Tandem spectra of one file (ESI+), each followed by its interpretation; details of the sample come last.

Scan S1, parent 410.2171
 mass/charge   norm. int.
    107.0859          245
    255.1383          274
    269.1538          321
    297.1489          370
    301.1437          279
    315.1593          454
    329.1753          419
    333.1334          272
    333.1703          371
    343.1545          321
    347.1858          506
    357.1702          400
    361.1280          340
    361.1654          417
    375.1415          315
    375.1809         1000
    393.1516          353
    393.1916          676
C21H32NO7+; most likely C21H28O7 as [M+NH4]+. No structure assigned. Estimated probability 0.96. Eluted at 7.6 min.
Fragment ions: 393.1916 = C21H29O7+; 375.1809 = C21H27O6+; 361.1654 = C20H25O6+; 357.1702 = C21H25O5+; 347.1858 = C20H27O5+; 343.1545 = C20H23O5+; 333.1703 = C19H25O5+; 333.1334 = C18H21O6+; 329.1753 = C20H25O4+; 315.1593 = C19H23O4+; 301.1437 = C18H21O4+; 297.1489 = C19H21O3+; 269.1538 = C18H21O2+; 107.0859 = C8H11+

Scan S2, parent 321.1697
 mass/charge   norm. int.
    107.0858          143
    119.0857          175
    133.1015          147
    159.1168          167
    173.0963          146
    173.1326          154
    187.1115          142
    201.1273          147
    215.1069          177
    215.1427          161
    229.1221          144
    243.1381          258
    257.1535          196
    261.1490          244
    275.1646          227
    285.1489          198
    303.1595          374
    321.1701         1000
C18H25O5+; most likely C18H24O5 as [M+H]+. No structure assigned. Estimated probability 0.87. Eluted at 7.6 min.
Fragment ions: 321.1701 = C18H25O5+ precursor; 303.1595 = C18H23O4+; 285.1489 = C18H21O3+; 275.1646 = C17H23O3+; 261.1490 = C16H21O3+; 257.1535 = C17H21O2+; 243.1381 = C16H19O2+; 229.1221 = C15H17O2+; 215.1427 = C15H19O+; 215.1069 = C14H15O2+; 201.1273 = C14H17O+; 187.1115 = C13H15O+; 173.1326 = C13H17+; 173.0963 = C12H13O+; 159.1168 = C12H15+; 119.0857 = C9H11+; 107.0858 = C8H11+

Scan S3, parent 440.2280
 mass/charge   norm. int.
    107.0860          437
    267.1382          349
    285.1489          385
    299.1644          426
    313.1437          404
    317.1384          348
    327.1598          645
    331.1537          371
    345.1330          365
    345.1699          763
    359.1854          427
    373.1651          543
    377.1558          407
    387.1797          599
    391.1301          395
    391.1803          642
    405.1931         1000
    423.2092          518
C22H34NO8+; most likely C22H30O8 as [M+NH4]+. No structure assigned. Estimated probability 0.96. Eluted at 7.6 min.
Fragment ions: 405.1931 = C22H29O7+; 387.1797 = C22H27O6+; 373.1651 = C21H25O6+; 359.1854 = C21H27O5+; 345.1699 = C20H25O5+; 345.1330 = C19H21O6+; 331.1537 = C19H23O5+; 327.1598 = C20H23O4+; 313.1437 = C19H21O4+; 299.1644 = C19H23O3+; 107.0860 = C8H11+

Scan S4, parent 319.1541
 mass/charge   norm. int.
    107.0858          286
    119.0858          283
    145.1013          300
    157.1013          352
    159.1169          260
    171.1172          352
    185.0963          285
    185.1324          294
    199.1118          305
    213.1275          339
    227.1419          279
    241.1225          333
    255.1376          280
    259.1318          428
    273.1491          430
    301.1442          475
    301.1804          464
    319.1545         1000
Composition C18H23O5+; not identified further. Estimated probability 0.99. Eluted at 7.7 min.
Fragment ions: 319.1545 = C18H23O5+ precursor; 301.1442 = C18H21O4+; 273.1491 = C17H21O3+; 255.1376 = C17H19O2+; 241.1225 = C16H17O2+; 213.1275 = C15H17O+; 199.1118 = C14H15O+; 185.1324 = C14H17+; 185.0963 = C13H13O+; 171.1172 = C13H15+; 159.1169 = C12H15+; 157.1013 = C12H13+; 119.0858 = C9H11+; 107.0858 = C8H11+

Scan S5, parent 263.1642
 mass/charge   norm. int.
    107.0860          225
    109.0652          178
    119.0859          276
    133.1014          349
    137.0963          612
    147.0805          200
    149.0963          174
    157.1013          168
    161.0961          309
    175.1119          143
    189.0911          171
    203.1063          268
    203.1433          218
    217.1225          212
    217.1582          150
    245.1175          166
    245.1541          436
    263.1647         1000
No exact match. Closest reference: Damsin, C=C1C(=O)OC2C1CCC(C)C1CCC(=O)C12C ([M+H]+ 249.1485), shifted by +14.0157 (+CH2). Formula C16H22O3, [M+H]+. Treat the relationship as a lead only. Eluted at 7.7 min.
Fragment ions: 263.1647 = C16H23O3+ precursor; 245.1541 = C16H21O2+; 217.1582 = C15H21O+; 203.1433 = C14H19O+; 203.1063 = C13H15O2+; 189.0911 = C12H13O2+; 175.1119 = C12H15O+; 161.0961 = C11H13O+; 157.1013 = C12H13+; 149.0963 = C10H13O+; 147.0805 = C10H11O+; 137.0963 = C9H13O+; 119.0859 = C9H11+; 109.0652 = C7H9O+; 107.0860 = C8H11+

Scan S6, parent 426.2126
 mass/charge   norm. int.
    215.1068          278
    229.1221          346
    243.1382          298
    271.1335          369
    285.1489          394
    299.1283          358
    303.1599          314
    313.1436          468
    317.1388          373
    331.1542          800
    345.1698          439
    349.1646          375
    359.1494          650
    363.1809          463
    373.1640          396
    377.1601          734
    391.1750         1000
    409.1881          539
C21H32NO8+; most likely C21H28O8 as [M+NH4]+. No structure assigned. Estimated probability 0.94. Eluted at 7.7 min.
Fragment ions: 391.1750 = C21H27O7+; 377.1601 = C20H25O7+; 373.1640 = C21H25O6+; 363.1809 = C20H27O6+; 359.1494 = C20H23O6+; 349.1646 = C19H25O6+; 345.1698 = C20H25O5+; 331.1542 = C19H23O5+; 317.1388 = C18H21O5+; 313.1436 = C19H21O4+; 303.1599 = C18H23O4+; 299.1283 = C18H19O4+; 285.1489 = C18H21O3+; 243.1382 = C16H19O2+; 229.1221 = C15H17O2+; 215.1068 = C14H15O2+

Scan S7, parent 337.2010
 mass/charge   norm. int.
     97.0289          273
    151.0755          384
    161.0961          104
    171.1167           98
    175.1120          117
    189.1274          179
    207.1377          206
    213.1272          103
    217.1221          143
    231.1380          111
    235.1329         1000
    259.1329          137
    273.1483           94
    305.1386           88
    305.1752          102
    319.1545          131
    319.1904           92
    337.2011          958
Composition C19H29O5+; not identified further. Estimated probability 0.99. Eluted at 7.7 min.
Fragment ions: 337.2011 = C19H29O5+ precursor; 319.1904 = C19H27O4+; 305.1752 = C18H25O4+; 273.1483 = C17H21O3+; 259.1329 = C16H19O3+; 235.1329 = C14H19O3+; 231.1380 = C15H19O2+; 217.1221 = C14H17O2+; 207.1377 = C13H19O2+; 189.1274 = C13H17O+; 175.1120 = C12H15O+; 171.1167 = C13H15+; 161.0961 = C11H13O+; 151.0755 = C9H11O2+; 97.0289 = C5H5O2+

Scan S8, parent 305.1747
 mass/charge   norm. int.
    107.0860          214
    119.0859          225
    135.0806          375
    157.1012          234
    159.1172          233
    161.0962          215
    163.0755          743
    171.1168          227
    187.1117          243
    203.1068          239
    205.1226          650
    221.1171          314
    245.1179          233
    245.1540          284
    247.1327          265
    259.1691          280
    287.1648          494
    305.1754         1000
Composition C18H25O4+; not identified further. Estimated probability 1.00. Eluted at 7.7 min.
Fragment ions: 305.1754 = C18H25O4+ precursor; 287.1648 = C18H23O3+; 259.1691 = C17H23O2+; 247.1327 = C15H19O3+; 245.1540 = C16H21O2+; 245.1179 = C15H17O3+; 221.1171 = C13H17O3+; 205.1226 = C13H17O2+; 203.1068 = C13H15O2+; 187.1117 = C13H15O+; 171.1168 = C13H15+; 163.0755 = C10H11O2+; 161.0962 = C11H13O+; 159.1172 = C12H15+; 157.1012 = C12H13+; 135.0806 = C9H11O+; 119.0859 = C9H11+; 107.0860 = C8H11+

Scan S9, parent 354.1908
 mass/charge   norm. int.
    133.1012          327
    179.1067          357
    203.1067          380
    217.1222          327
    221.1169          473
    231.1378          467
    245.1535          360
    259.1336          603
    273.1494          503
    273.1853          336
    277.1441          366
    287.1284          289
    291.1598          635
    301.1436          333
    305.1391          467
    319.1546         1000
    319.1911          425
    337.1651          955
Composition C18H28NO6+; not identified further. Estimated probability 1.00. Eluted at 7.7 min.
Fragment ions: 337.1651 = C18H25O6+; 319.1546 = C18H23O5+; 305.1391 = C17H21O5+; 301.1436 = C18H21O4+; 291.1598 = C17H23O4+; 287.1284 = C17H19O4+; 277.1441 = C16H21O4+; 273.1494 = C17H21O3+; 259.1336 = C16H19O3+; 245.1535 = C16H21O2+; 231.1378 = C15H19O2+; 221.1169 = C13H17O3+; 217.1222 = C14H17O2+; 203.1067 = C13H15O2+; 179.1067 = C11H15O2+

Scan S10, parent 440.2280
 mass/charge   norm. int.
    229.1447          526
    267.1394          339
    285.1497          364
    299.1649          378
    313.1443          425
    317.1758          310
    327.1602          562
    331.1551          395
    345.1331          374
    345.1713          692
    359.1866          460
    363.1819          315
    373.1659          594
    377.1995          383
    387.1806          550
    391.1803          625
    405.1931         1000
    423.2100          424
C22H34NO8+; most likely C22H30O8 as [M+NH4]+. No structure assigned. Estimated probability 0.95. Eluted at 7.8 min.
Fragment ions: 405.1931 = C22H29O7+; 387.1806 = C22H27O6+; 373.1659 = C21H25O6+; 363.1819 = C20H27O6+; 359.1866 = C21H27O5+; 345.1713 = C20H25O5+; 345.1331 = C19H21O6+; 331.1551 = C19H23O5+; 327.1602 = C20H23O4+; 317.1758 = C19H25O4+; 313.1443 = C19H21O4+; 299.1649 = C19H23O3+; 229.1447 = C12H21O4+

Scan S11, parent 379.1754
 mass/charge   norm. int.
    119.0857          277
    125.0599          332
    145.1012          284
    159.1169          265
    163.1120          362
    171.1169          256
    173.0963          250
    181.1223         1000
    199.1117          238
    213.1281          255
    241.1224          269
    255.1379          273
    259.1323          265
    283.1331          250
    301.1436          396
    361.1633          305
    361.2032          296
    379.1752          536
C20H27O7+; most likely C20H26O7 as [M+H]+. No structure assigned. Estimated probability 0.84. Eluted at 7.8 min.
Fragment ions: 379.1752 = C20H27O7+ precursor; 301.1436 = C18H21O4+; 283.1331 = C18H19O3+; 255.1379 = C17H19O2+; 241.1224 = C16H17O2+; 213.1281 = C15H17O+; 199.1117 = C14H15O+; 181.1223 = C11H17O2+; 173.0963 = C12H13O+; 171.1169 = C13H15+; 163.1120 = C11H15O+; 159.1169 = C12H15+; 125.0599 = C7H9O2+; 119.0857 = C9H11+

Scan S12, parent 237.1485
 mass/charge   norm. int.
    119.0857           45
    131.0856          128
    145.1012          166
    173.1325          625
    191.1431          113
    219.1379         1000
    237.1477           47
C14H21O3+; most likely C14H20O3 as [M+H]+. No structure assigned. Estimated probability 0.97. Eluted at 7.8 min.
Fragment ions: 237.1477 = C14H21O3+ precursor; 219.1379 = C14H19O2+; 191.1431 = C13H19O+; 173.1325 = C13H17+; 131.0856 = C10H11+; 119.0857 = C9H11+

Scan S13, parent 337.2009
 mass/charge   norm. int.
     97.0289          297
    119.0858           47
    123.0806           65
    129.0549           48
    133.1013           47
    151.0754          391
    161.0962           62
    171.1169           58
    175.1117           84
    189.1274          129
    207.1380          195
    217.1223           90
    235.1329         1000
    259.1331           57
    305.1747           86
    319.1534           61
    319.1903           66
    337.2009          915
Composition C19H29O5+; not identified further. Estimated probability 1.00. Eluted at 7.8 min.
Fragment ions: 337.2009 = C19H29O5+ precursor; 319.1903 = C19H27O4+; 305.1747 = C18H25O4+; 259.1331 = C16H19O3+; 235.1329 = C14H19O3+; 217.1223 = C14H17O2+; 207.1380 = C13H19O2+; 189.1274 = C13H17O+; 175.1117 = C12H15O+; 171.1169 = C13H15+; 161.0962 = C11H13O+; 151.0754 = C9H11O2+; 129.0549 = C6H9O3+; 123.0806 = C8H11O+; 119.0858 = C9H11+; 97.0289 = C5H5O2+

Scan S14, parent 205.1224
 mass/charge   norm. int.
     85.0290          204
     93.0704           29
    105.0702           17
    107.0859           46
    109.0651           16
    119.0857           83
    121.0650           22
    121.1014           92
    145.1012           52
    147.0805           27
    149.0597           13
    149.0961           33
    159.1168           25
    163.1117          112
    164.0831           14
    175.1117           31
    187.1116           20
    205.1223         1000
Composition C13H17O2+; not identified further. Estimated probability 1.00. Eluted at 7.8 min.
Fragment ions: 205.1223 = C13H17O2+ precursor; 187.1116 = C13H15O+; 175.1117 = C12H15O+; 163.1117 = C11H15O+; 159.1168 = C12H15+; 149.0961 = C10H13O+; 149.0597 = C9H9O2+; 147.0805 = C10H11O+; 121.1014 = C9H13+; 121.0650 = C8H9O+; 119.0857 = C9H11+; 109.0651 = C7H9O+; 107.0859 = C8H11+; 105.0702 = C8H9+; 93.0704 = C7H9+; 85.0290 = C4H5O2+

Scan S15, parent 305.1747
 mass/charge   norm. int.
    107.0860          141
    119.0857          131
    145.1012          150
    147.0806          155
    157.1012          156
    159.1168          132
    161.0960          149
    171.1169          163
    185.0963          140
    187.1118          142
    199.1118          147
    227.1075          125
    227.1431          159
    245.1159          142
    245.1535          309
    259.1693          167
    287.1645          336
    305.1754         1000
Composition C18H25O4+; not identified further. Estimated probability 1.00. Eluted at 7.8 min.
Fragment ions: 305.1754 = C18H25O4+ precursor; 287.1645 = C18H23O3+; 259.1693 = C17H23O2+; 245.1535 = C16H21O2+; 227.1431 = C16H19O+; 227.1075 = C15H15O2+; 199.1118 = C14H15O+; 187.1118 = C13H15O+; 185.0963 = C13H13O+; 171.1169 = C13H15+; 161.0960 = C11H13O+; 159.1168 = C12H15+; 157.1012 = C12H13+; 147.0806 = C10H11O+; 119.0857 = C9H11+; 107.0860 = C8H11+

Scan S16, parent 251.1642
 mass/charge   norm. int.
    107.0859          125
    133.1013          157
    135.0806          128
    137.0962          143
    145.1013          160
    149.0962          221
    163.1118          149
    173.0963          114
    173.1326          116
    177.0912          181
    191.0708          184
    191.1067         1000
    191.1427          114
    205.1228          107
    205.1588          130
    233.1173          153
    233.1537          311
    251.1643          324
C15H23O3+; most likely C15H22O3 as [M+H]+. No structure assigned. Estimated probability 0.83. Eluted at 7.9 min.
Fragment ions: 251.1643 = C15H23O3+ precursor; 233.1537 = C15H21O2+; 205.1588 = C14H21O+; 205.1228 = C13H17O2+; 191.1427 = C13H19O+; 191.1067 = C12H15O2+; 177.0912 = C11H13O2+; 173.1326 = C13H17+; 173.0963 = C12H13O+; 163.1118 = C11H15O+; 149.0962 = C10H13O+; 137.0962 = C9H13O+; 135.0806 = C9H11O+; 107.0859 = C8H11+

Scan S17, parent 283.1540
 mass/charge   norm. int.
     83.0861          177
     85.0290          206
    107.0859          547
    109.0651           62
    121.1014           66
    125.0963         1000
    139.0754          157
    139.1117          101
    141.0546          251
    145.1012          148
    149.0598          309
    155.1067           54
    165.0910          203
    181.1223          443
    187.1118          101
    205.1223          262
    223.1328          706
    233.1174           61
C15H23O5+; most likely C15H22O5 as [M+H]+. No structure assigned. Estimated probability 0.89. Eluted at 7.9 min.
Fragment ions: 233.1174 = C14H17O3+; 223.1328 = C13H19O3+; 205.1223 = C13H17O2+; 187.1118 = C13H15O+; 181.1223 = C11H17O2+; 165.0910 = C10H13O2+; 155.1067 = C9H15O2+; 149.0598 = C9H9O2+; 141.0546 = C7H9O3+; 139.1117 = C9H15O+; 139.0754 = C8H11O2+; 125.0963 = C8H13O+; 121.1014 = C9H13+; 109.0651 = C7H9O+; 107.0859 = C8H11+; 85.0290 = C4H5O2+; 83.0861 = C6H11+

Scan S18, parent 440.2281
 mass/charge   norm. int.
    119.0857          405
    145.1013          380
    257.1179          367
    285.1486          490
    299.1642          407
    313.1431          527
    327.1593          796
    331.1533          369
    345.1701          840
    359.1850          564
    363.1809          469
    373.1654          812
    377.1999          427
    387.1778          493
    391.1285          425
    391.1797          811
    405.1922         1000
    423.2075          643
C22H34NO8+; most likely C22H30O8 as [M+NH4]+. No structure assigned. Estimated probability 0.96. Eluted at 7.9 min.
Fragment ions: 405.1922 = C22H29O7+; 373.1654 = C21H25O6+; 363.1809 = C20H27O6+; 359.1850 = C21H27O5+; 345.1701 = C20H25O5+; 327.1593 = C20H23O4+; 313.1431 = C19H21O4+; 299.1642 = C19H23O3+; 119.0857 = C9H11+

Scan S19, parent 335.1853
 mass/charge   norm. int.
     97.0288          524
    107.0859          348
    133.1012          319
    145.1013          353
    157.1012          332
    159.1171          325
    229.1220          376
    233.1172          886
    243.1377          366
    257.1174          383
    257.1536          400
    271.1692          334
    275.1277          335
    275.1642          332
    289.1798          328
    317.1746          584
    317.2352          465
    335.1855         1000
Composition C19H27O5+; not identified further. Estimated probability 1.00. Eluted at 7.9 min.
Fragment ions: 335.1855 = C19H27O5+ precursor; 317.1746 = C19H25O4+; 289.1798 = C18H25O3+; 275.1642 = C17H23O3+; 275.1277 = C16H19O4+; 271.1692 = C18H23O2+; 257.1536 = C17H21O2+; 257.1174 = C16H17O3+; 243.1377 = C16H19O2+; 233.1172 = C14H17O3+; 229.1220 = C15H17O2+; 159.1171 = C12H15+; 157.1012 = C12H13+; 107.0859 = C8H11+; 97.0288 = C5H5O2+

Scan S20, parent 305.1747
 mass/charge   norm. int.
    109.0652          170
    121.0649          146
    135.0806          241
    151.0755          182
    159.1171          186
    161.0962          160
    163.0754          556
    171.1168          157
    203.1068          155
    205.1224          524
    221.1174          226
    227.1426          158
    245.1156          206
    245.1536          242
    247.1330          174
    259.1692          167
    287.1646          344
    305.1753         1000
Composition C18H25O4+; not identified further. Estimated probability 1.00. Eluted at 7.9 min.
Fragment ions: 305.1753 = C18H25O4+ precursor; 287.1646 = C18H23O3+; 259.1692 = C17H23O2+; 247.1330 = C15H19O3+; 245.1536 = C16H21O2+; 227.1426 = C16H19O+; 221.1174 = C13H17O3+; 205.1224 = C13H17O2+; 203.1068 = C13H15O2+; 171.1168 = C13H15+; 163.0754 = C10H11O2+; 161.0962 = C11H13O+; 159.1171 = C12H15+; 151.0755 = C9H11O2+; 135.0806 = C9H11O+; 121.0649 = C8H9O+; 109.0652 = C7H9O+

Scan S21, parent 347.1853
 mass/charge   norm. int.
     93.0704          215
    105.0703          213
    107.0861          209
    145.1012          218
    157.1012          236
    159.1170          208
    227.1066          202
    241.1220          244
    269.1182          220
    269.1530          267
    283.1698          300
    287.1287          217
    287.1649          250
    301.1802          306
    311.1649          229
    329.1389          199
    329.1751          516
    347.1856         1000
Composition C20H27O5+; not identified further. Estimated probability 0.99. Eluted at 8.0 min.
Fragment ions: 347.1856 = C20H27O5+ precursor; 329.1751 = C20H25O4+; 311.1649 = C20H23O3+; 301.1802 = C19H25O3+; 287.1649 = C18H23O3+; 287.1287 = C17H19O4+; 283.1698 = C19H23O2+; 269.1182 = C17H17O3+; 241.1220 = C16H17O2+; 227.1066 = C15H15O2+; 159.1170 = C12H15+; 157.1012 = C12H13+; 107.0861 = C8H11+; 105.0703 = C8H9+; 93.0704 = C7H9+

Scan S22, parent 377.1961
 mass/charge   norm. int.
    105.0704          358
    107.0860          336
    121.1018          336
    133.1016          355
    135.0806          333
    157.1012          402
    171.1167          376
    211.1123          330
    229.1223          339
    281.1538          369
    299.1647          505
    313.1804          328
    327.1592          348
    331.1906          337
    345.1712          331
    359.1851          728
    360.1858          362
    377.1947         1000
Composition C21H29O6+; not identified further. Estimated probability 1.00. Eluted at 8.0 min.
Fragment ions: 377.1947 = C21H29O6+ precursor; 359.1851 = C21H27O5+; 345.1712 = C20H25O5+; 331.1906 = C20H27O4+; 327.1592 = C20H23O4+; 313.1804 = C20H25O3+; 299.1647 = C19H23O3+; 281.1538 = C19H21O2+; 229.1223 = C15H17O2+; 211.1123 = C15H15O+; 171.1167 = C13H15+; 157.1012 = C12H13+; 135.0806 = C9H11O+; 121.1018 = C9H13+; 107.0860 = C8H11+; 105.0704 = C8H9+

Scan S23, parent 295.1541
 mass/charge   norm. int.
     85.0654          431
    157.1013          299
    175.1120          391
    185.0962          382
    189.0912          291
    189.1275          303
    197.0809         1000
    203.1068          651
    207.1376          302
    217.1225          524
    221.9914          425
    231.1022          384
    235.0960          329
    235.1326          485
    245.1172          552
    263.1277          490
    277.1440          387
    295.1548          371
C16H23O5+; most likely C16H22O5 as [M+H]+. No structure assigned. Estimated probability 0.78. Eluted at 8.0 min.
Fragment ions: 295.1548 = C16H23O5+ precursor; 277.1440 = C16H21O4+; 263.1277 = C15H19O4+; 245.1172 = C15H17O3+; 235.1326 = C14H19O3+; 235.0960 = C13H15O4+; 231.1022 = C14H15O3+; 217.1225 = C14H17O2+; 207.1376 = C13H19O2+; 203.1068 = C13H15O2+; 197.0809 = C10H13O4+; 189.1275 = C13H17O+; 189.0912 = C12H13O2+; 185.0962 = C13H13O+; 175.1120 = C12H15O+; 157.1013 = C12H13+; 85.0654 = C5H9O+
Structure candidates for C16H22O5 [M+H]+, most likely first: COC1=C(OC)C(=O)C(CC=C(C)CCCO)=C(C)C1=O 25%; something else 75%

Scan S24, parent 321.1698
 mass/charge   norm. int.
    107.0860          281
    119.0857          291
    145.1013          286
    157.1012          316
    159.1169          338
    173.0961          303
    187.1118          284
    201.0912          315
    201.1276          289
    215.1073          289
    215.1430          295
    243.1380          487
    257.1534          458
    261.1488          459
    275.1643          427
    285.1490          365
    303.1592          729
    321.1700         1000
C18H25O5+; most likely C18H24O5 as [M+H]+. No structure assigned. Estimated probability 0.88. Eluted at 8.0 min.
Fragment ions: 321.1700 = C18H25O5+ precursor; 303.1592 = C18H23O4+; 285.1490 = C18H21O3+; 275.1643 = C17H23O3+; 261.1488 = C16H21O3+; 257.1534 = C17H21O2+; 243.1380 = C16H19O2+; 215.1430 = C15H19O+; 215.1073 = C14H15O2+; 201.1276 = C14H17O+; 201.0912 = C13H13O2+; 187.1118 = C13H15O+; 173.0961 = C12H13O+; 159.1169 = C12H15+; 157.1012 = C12H13+; 119.0857 = C9H11+; 107.0860 = C8H11+

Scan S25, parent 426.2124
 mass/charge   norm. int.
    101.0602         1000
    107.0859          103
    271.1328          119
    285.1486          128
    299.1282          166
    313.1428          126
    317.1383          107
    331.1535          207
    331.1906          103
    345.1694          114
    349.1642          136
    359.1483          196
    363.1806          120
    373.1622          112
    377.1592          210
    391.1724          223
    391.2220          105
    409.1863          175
C21H32NO8+; most likely C21H28O8 as [M+NH4]+. No structure assigned. Estimated probability 0.96. Eluted at 8.0 min.
Fragment ions: 409.1863 = C21H29O8+; 377.1592 = C20H25O7+; 363.1806 = C20H27O6+; 349.1642 = C19H25O6+; 345.1694 = C20H25O5+; 331.1906 = C20H27O4+; 317.1383 = C18H21O5+; 299.1282 = C18H19O4+; 285.1486 = C18H21O3+; 107.0859 = C8H11+; 101.0602 = C5H9O2+

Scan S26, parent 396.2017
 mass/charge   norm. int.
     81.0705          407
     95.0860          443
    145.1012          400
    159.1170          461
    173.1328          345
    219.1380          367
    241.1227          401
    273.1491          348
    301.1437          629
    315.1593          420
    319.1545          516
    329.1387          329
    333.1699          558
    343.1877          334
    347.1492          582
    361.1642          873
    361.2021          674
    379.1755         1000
C20H30NO7+; most likely C20H26O7 as [M+NH4]+. No structure assigned. Estimated probability 0.94. Eluted at 8.0 min.
Fragment ions: 379.1755 = C20H27O7+; 361.1642 = C20H25O6+; 347.1492 = C19H23O6+; 333.1699 = C19H25O5+; 329.1387 = C19H21O5+; 319.1545 = C18H23O5+; 315.1593 = C19H23O4+; 301.1437 = C18H21O4+; 273.1491 = C17H21O3+; 219.1380 = C14H19O2+; 173.1328 = C13H17+; 159.1170 = C12H15+; 95.0860 = C7H11+; 81.0705 = C6H9+

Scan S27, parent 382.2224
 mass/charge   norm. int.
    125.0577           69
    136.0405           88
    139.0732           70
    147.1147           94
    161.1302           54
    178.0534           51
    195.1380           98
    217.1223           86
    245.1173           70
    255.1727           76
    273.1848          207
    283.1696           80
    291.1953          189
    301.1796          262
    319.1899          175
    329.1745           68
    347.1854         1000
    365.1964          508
C20H32NO6+; most likely C20H28O6 as [M+NH4]+. No structure assigned. Estimated probability 1.00. Eluted at 8.0 min.
Fragment ions: 365.1964 = C20H29O6+; 347.1854 = C20H27O5+; 329.1745 = C20H25O4+; 301.1796 = C19H25O3+; 291.1953 = C18H27O3+; 283.1696 = C19H23O2+; 273.1848 = C18H25O2+; 217.1223 = C14H17O2+; 195.1380 = C12H19O2+

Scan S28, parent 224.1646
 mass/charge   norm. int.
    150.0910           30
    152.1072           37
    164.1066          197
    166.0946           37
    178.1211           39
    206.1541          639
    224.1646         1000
Composition C13H22NO2+; not identified further. Estimated probability 1.00. Eluted at 8.0 min.
Fragment ions: 224.1646 = C13H22NO2+ precursor; 206.1541 = C13H20NO+; 164.1066 = C10H14NO+; 152.1072 = C9H14NO+; 150.0910 = C9H12NO+

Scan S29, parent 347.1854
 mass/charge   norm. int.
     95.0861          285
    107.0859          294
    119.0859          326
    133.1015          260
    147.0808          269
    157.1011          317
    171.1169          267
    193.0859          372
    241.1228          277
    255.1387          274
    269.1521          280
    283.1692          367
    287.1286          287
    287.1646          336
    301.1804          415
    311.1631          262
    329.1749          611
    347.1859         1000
Composition C20H27O5+; not identified further. Estimated probability 1.00. Eluted at 8.0 min.
Fragment ions: 347.1859 = C20H27O5+ precursor; 329.1749 = C20H25O4+; 301.1804 = C19H25O3+; 287.1646 = C18H23O3+; 287.1286 = C17H19O4+; 283.1692 = C19H23O2+; 255.1387 = C17H19O2+; 241.1228 = C16H17O2+; 193.0859 = C11H13O3+; 171.1169 = C13H15+; 157.1011 = C12H13+; 147.0808 = C10H11O+; 119.0859 = C9H11+; 107.0859 = C8H11+; 95.0861 = C7H11+

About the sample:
Source given for the study: environmental samples
Mass spectrometer: Q Exactive
Preparation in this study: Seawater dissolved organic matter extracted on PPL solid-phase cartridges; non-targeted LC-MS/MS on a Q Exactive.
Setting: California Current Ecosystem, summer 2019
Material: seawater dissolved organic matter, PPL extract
Extract: PPL solid-phase extraction
Title: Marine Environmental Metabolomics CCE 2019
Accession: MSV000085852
